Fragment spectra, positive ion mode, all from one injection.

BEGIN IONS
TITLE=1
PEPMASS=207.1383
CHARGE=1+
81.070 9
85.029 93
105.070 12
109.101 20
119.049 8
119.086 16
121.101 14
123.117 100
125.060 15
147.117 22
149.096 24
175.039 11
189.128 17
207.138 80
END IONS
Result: Ion formula C13H19O2+; adduct and structure open. Confidence 1.00. Eluted at 1.9 min.

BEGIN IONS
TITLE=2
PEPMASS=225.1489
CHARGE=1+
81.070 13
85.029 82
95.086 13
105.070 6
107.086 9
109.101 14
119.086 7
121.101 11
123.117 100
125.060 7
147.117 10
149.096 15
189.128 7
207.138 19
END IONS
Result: Ion formula C13H21O3+; adduct and structure open. Confidence 1.00. Eluted at 1.9 min.

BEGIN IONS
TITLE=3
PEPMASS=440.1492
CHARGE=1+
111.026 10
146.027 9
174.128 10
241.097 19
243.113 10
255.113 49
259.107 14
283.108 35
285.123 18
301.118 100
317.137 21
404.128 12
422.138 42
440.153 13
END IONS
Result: C19H26N3O7S+; most likely C19H25N3O7S as [M+H]+. No structure assigned. Confidence 0.96. Eluted at 2.0 min.

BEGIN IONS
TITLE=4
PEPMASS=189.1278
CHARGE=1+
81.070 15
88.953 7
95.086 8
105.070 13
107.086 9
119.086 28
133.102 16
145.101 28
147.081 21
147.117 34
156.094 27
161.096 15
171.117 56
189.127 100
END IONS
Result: Ion formula C13H17O+; adduct and structure open. Confidence 1.00. Eluted at 2.1 min.

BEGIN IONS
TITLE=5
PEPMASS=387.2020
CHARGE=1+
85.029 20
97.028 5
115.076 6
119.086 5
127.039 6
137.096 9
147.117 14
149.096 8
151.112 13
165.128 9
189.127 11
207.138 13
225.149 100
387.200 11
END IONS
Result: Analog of Megastigm-5-en-4-one 9-glucoside (CC1=C(CCC(C)OC2OC(CO)C(O)C(O)C2O)C(C)(C)CCC1=O); mass difference +13.9793, +O -H2. Likely C19H30O8, observed as [M+H]+. The link is tentative. Eluted at 2.1 min.

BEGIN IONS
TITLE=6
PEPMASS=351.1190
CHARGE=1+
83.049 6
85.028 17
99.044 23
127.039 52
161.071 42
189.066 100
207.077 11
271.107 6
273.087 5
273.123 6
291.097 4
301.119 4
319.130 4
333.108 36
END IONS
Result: Ion formula C16H19N2O7+; adduct and structure open. Confidence 0.99. Eluted at 2.3 min.

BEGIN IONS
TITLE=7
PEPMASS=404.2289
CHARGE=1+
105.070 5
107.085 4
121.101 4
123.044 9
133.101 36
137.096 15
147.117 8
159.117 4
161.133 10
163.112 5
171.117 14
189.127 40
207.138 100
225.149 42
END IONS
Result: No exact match. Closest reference: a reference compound, CC(=O)CCC1=C(C)C(OC2OC(CO)C(O)C(O)C2O)C(O)CC1(C)C ([M+NH4]+ 406.2435), shifted by -2.0157 (-H2). Ion C19H34NO8+, neutral C19H30O8. The link is tentative. Eluted at 2.3 min.

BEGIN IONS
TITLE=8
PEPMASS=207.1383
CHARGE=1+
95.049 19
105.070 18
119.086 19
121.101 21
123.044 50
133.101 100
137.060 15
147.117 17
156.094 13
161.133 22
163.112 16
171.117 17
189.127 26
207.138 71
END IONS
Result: Ion formula C13H19O2+; adduct and structure open. Confidence 1.00. Eluted at 2.3 min.

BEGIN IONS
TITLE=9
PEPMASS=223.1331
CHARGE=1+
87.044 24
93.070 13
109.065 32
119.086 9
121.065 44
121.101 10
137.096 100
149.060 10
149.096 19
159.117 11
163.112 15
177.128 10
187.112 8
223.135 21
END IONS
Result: Ion formula C13H19O3+; adduct and structure open. Confidence 1.00. Eluted at 2.3 min.

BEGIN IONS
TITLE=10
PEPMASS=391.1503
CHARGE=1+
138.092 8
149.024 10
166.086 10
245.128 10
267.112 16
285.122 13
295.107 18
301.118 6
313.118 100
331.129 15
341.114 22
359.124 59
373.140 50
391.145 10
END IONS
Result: C19H23N2O7+; most likely C19H22N2O7 as [M+H]+. No structure assigned. Confidence 0.85. Eluted at 2.4 min.
Candidates for C19H22N2O7 [M+H]+, with the chance of each: 16% Cc1c(C=O)[nH]c(Cc2[nH]c(C(=O)O)c(C)c2CCC(=O)O)c1CCC(=O)O | 84% not listed

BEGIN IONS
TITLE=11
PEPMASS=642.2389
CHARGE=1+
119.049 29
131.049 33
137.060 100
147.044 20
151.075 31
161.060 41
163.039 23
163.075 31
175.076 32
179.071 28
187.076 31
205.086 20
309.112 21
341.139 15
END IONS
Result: C29H40NO15+; most likely C29H36O15 as [M+NH4]+. No structure assigned. Confidence 0.91. Eluted at 2.4 min.
Candidates for C29H36O15 [M+NH4]+, with the chance of each: 11% COc1cc(C(OC2OC(COC(=O)CC(=O)O)C(O)C(O)C2O)C(CO)Oc2ccc(C=CCO)cc2OC)ccc1O (in silico) | 89% not listed

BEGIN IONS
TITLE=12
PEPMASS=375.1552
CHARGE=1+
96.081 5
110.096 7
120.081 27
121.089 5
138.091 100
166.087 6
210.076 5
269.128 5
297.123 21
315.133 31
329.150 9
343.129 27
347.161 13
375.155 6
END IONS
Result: C19H23N2O6+; most likely C19H22N2O6 as [M+H]+. No structure assigned. Confidence 0.70. Eluted at 2.4 min.

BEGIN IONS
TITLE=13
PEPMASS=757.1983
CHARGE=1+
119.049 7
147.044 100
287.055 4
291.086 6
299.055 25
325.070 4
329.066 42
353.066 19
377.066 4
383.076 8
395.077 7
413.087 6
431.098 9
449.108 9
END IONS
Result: [M+H]+ of C36H36O18: Isoorientin 2''-[p-coumaroyl-(->6)-glucoside], O=C(C=Cc1ccc(O)cc1)OCC1OC(OC2C(c3c(O)cc4oc(-c5ccc(O)c(O)c5)cc(=O)c4c3O)OC(CO)C(O)C2O)C(O)C(O)C1O, or an isomer much like it. Likely class: Flavonoids. Confidence 0.99. Eluted at 2.4 min.
Candidates for C36H36O18 [M+H]+, with the chance of each: 10% Isoorientin 2''-[p-coumaroyl-(->6)-glucoside], O=C(C=Cc1ccc(O)cc1)OCC1OC(OC2C(c3c(O)cc4oc(-c5ccc(O)c(O)c5)cc(=O)c4c3O)OC(CO)C(O)C2O)C(O)C(O)C1O | 7% O=C(C=Cc1ccc(O)cc1)OCC1OC(Oc2cc3oc(-c4ccc(O)c(O)c4)cc(=O)c3c(O)c2C2OC(CO)C(O)C(O)C2O)C(O)C(O)C1O (in silico) | 83% not listed

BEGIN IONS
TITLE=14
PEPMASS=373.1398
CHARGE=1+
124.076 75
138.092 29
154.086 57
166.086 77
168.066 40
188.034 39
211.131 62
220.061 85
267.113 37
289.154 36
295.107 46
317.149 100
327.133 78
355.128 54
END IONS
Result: Ion formula probably C19H21N2O6+. This ion alone may not settle the call. Confidence 0.74. Eluted at 2.5 min.

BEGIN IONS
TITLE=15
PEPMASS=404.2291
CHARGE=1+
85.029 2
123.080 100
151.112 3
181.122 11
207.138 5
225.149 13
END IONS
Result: C19H34NO8+; most likely C19H30O8 as [M+NH4]+. No structure assigned. Confidence 0.99. Eluted at 2.5 min.
Candidates for C19H30O8 [M+NH4]+, with the chance of each: 7% CC1=CC(=O)CC(C)(C)C1C1OC1C(C)OC1OC(CO)C(O)C(O)C1O (in silico) | 6% CC(=O)CCC1=C(C)C(=O)C(OC2OC(CO)C(O)C(O)C2O)CC1(C)C | 87% not listed

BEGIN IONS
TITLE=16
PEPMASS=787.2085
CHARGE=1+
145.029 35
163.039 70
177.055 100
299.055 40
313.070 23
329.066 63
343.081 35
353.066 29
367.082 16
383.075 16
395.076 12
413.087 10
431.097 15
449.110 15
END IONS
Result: C37H39O19+; most likely C37H38O19 as [M+H]+. No structure assigned. Likely class: Flavonoids. Confidence 0.97. Eluted at 2.5 min.
Candidates for C37H38O19 [M+H]+, with the chance of each: 16% COc1cc(C=CC(=O)OCC2OC(OC3C(c4c(O)cc5oc(-c6ccc(O)c(O)c6)cc(=O)c5c4O)OC(CO)C(O)C3O)C(O)C(O)C2O)ccc1O | 8% 7-O-(6-feruoylglucosyl)isoorientin, COc1cc(C=CC(=O)OCC2OC(Oc3cc4oc(-c5ccc(O)c(O)c5)cc(=O)c4c(O)c3C3OC(CO)C(O)C(O)C3O)C(O)C(O)C2O)ccc1O | 76% not listed

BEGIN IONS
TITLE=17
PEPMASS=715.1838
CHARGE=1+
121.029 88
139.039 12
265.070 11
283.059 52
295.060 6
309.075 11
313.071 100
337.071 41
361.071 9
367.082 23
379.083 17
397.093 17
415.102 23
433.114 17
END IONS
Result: C34H35O17+; most likely C34H34O17 as [M+H]+. No structure assigned. Likely class: Flavonoids. Confidence 0.99. Eluted at 2.5 min.
Candidates for C34H34O17 [M+H]+, with the chance of each: 15% O=C(OCC1OC(OC2C(c3c(O)cc4oc(-c5ccc(O)cc5)cc(=O)c4c3O)OC(CO)C(O)C2O)C(O)C(O)C1O)c1ccc(O)cc1 (in silico) | 6% O=C(OCC1OC(Oc2cc3oc(-c4ccc(O)cc4)cc(=O)c3c(O)c2C2OC(CO)C(O)C(O)C2O)C(O)C(O)C1O)c1ccc(O)cc1 (in silico) | 79% not listed

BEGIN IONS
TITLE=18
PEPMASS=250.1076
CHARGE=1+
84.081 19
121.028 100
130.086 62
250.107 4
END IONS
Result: C13H16NO4+; most likely C13H15NO4 as [M+H]+. No structure assigned. Confidence 0.98. Eluted at 2.6 min.
Candidates for C13H15NO4 [M+H]+, with the chance of each: 12% 1-(4-hydroxybenzoyl)piperidine-2-carboxylic acid, O=C(O)C1CCCCN1C(=O)c1ccc(O)cc1 | 5% 1-(4-hydroxybenzoyl)-2-methylpyrrolidine-2-carboxylic acid, CC1(C(=O)O)CCCN1C(=O)c1ccc(O)cc1 | 83% not listed

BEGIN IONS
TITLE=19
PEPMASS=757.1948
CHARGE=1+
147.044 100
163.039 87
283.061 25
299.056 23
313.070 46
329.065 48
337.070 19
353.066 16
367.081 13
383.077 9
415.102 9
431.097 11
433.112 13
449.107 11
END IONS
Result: C36H37O18+; most likely C36H36O18 as [M+H]+. No structure assigned. Likely class: Flavonoids. Confidence 0.97. Eluted at 2.6 min.

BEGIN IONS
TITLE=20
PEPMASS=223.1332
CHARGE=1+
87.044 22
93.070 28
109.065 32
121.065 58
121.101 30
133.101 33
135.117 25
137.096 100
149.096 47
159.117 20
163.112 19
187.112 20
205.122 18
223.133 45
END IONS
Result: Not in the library, but it fragments like Eremofortin B (CC(C)=C1CC2(C)C(=CC1=O)C1OC1C(O)C2C) offset by -26.0157 = -C2H2. Formula C13H18O3, [M+H]+. The formula is firmer than the structure. Eluted at 2.6 min.

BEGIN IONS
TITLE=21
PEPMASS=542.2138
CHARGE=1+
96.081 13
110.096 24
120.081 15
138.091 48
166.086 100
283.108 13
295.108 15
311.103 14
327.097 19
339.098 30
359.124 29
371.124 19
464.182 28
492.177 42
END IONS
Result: C27H32N3O9+; most likely C27H31N3O9 as [M+H]+. No structure assigned. Confidence 0.98. Eluted at 2.7 min.

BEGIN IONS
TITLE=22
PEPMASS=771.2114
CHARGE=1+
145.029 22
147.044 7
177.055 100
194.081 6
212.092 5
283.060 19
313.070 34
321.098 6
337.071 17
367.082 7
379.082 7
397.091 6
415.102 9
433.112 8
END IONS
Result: Ion formula C37H39O18+; adduct and structure open. Likely class: Flavonoids. Confidence 1.00. Eluted at 2.7 min.

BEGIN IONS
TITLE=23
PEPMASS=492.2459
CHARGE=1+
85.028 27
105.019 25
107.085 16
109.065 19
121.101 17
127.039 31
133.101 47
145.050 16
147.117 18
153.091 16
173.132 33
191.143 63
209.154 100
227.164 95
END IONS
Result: C22H38NO11+; most likely C22H34O11 as [M+NH4]+. No structure assigned. Confidence 0.97. Eluted at 2.8 min.

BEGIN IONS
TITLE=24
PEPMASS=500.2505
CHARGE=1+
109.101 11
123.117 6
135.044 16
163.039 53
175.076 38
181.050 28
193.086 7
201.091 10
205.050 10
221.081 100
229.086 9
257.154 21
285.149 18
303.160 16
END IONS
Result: C24H38NO10+; most likely C24H34O10 as [M+NH4]+. No structure assigned. Confidence 0.98. Eluted at 2.8 min.

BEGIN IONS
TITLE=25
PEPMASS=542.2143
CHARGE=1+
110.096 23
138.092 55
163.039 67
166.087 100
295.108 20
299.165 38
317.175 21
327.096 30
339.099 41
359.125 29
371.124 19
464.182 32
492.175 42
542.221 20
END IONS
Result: C27H32N3O9+; most likely C27H31N3O9 as [M+H]+. No structure assigned. Confidence 0.94. Eluted at 2.8 min.

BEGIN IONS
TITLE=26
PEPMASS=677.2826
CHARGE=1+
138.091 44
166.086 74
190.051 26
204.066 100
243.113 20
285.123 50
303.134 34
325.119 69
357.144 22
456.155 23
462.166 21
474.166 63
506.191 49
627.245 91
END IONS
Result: C35H41N4O10+; most likely C35H40N4O10 as [M+H]+. No structure assigned. Likely class: Tetrapyrroles and derivatives. Confidence 0.98. Eluted at 2.8 min.

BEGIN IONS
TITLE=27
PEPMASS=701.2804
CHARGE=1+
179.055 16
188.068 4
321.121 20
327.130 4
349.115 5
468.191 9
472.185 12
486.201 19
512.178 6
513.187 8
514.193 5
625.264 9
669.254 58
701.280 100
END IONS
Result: C35H42N4NaO10+; most likely C35H42N4O10 as [M+Na]+. No structure assigned. Likely class: Tetrapyrroles and derivatives. Confidence 0.95. Eluted at 2.8 min.
Candidates for C35H42N4O10 [M+Na]+, with the chance of each: 40% Hv-NCC-1, COC(=O)C1C(=O)c2c([nH]c(Cc3[nH]c(C=O)c(C)c3CCO)c2C)C1c1[nH]c(CC2NC(=O)C(C(O)CO)=C2C)c(C)c1CCC(=O)O | 60% not listed

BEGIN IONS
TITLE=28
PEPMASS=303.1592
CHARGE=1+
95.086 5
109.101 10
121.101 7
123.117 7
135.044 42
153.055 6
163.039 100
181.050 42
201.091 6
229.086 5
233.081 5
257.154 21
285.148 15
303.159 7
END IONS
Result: Ion formula C18H23O4+; adduct and structure open. Confidence 1.00. Eluted at 2.9 min.

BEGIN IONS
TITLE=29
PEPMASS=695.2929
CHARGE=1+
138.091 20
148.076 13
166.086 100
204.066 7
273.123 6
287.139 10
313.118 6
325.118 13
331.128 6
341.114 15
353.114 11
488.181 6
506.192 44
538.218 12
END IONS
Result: C35H43N4O11+; most likely C35H42N4O11 as [M+H]+. No structure assigned. Likely class: Tetrapyrroles and derivatives. Confidence 0.93. Eluted at 2.9 min.

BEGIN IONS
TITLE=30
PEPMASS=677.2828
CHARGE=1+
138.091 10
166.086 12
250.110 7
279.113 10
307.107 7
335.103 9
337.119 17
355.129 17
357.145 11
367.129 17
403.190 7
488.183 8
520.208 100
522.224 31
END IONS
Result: C35H41N4O10+; most likely C35H40N4O10 as [M+H]+. No structure assigned. Likely class: Tetrapyrroles and derivatives. Confidence 0.92. Eluted at 2.9 min.

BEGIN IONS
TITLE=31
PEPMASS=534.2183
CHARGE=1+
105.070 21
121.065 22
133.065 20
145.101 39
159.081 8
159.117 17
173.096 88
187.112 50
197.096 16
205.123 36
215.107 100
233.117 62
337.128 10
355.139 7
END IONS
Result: C23H36NO13+; most likely C23H32O13 as [M+NH4]+. No structure assigned. Confidence 1.00. Eluted at 2.9 min.

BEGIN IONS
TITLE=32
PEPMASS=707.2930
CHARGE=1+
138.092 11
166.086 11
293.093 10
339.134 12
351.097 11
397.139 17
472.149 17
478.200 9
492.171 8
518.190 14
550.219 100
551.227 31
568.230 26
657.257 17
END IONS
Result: C36H43N4O11+; most likely C36H42N4O11 as [M+H]+. No structure assigned. Confidence 0.93. Eluted at 2.9 min.

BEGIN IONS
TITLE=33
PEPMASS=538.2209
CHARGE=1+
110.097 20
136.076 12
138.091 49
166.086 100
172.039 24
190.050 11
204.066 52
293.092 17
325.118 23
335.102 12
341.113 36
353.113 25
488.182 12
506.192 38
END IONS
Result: C28H32N3O8+; most likely C28H31N3O8 as [M+H]+. No structure assigned. Confidence 0.94. Eluted at 3.0 min.

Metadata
Organism or sample type: Cucumis melo
Acquired on: Q Exactive
Run details: material: leaf 5; treatment: Pseudomonas 1606 and 3610 together
Dataset: bacterized plants
